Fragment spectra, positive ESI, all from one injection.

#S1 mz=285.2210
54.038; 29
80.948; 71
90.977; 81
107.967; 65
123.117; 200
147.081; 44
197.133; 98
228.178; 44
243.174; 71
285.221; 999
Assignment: Ion formula C20H29O+; adduct and structure open. Likely class: Prenol lipids. Eluted at 0.3 min.
Possible structures for C20H28O [M+H]+ (probability): 26% 7-Dehydroabietanone, CC(C)c1ccc2c(c1)C(=O)CC1C(C)(C)CCCC21C; 74% not listed

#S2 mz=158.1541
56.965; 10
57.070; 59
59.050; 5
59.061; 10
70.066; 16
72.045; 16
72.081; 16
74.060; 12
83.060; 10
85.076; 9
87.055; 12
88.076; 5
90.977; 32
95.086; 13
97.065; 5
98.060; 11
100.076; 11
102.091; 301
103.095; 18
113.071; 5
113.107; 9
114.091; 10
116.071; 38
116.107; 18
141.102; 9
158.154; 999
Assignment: C9H20NO+; most likely C9H19NO as [M+H]+. No structure assigned. Eluted at 0.4 min.

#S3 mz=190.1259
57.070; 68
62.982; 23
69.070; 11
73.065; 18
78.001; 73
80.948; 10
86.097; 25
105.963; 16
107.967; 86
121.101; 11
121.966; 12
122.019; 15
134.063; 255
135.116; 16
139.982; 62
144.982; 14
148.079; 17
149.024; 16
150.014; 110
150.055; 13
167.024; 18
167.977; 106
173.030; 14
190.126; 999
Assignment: Ion formula C9H20NOS+; adduct and structure open. Eluted at 3.0 min.

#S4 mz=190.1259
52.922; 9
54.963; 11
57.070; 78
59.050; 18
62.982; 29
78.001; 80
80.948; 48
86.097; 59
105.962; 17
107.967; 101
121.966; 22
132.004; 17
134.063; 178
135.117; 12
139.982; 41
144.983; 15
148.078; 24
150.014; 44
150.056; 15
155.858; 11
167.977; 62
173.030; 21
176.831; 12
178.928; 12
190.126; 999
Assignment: Ion formula C9H20NOS+; adduct and structure open. Eluted at 3.7 min.

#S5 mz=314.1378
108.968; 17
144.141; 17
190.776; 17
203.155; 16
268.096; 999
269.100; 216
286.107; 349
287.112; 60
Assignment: C18H19NO4, seen as [M+H]+; assigned to Coumarin 314, CCOC(=O)c1cc2cc3c4c(c2oc1=O)CCCN4CCC3. Likely class: Coumarins and derivatives. Eluted at 4.6 min.
Possible structures for C18H19NO4 [M+H]+ (probability): 94% Coumarin 314, CCOC(=O)c1cc2cc3c4c(c2oc1=O)CCCN4CCC3; 6% not listed

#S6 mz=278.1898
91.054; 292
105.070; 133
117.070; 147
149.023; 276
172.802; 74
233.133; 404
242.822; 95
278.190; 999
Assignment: Ion formula C20H24N+; adduct and structure open. Likely class: Dibenzocycloheptenes. Eluted at 5.6 min.

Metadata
MS platform: Q Exactive
Run type: blank
Method: C18 RP-UHPLC, Q Exactive, positive mode
MassIVE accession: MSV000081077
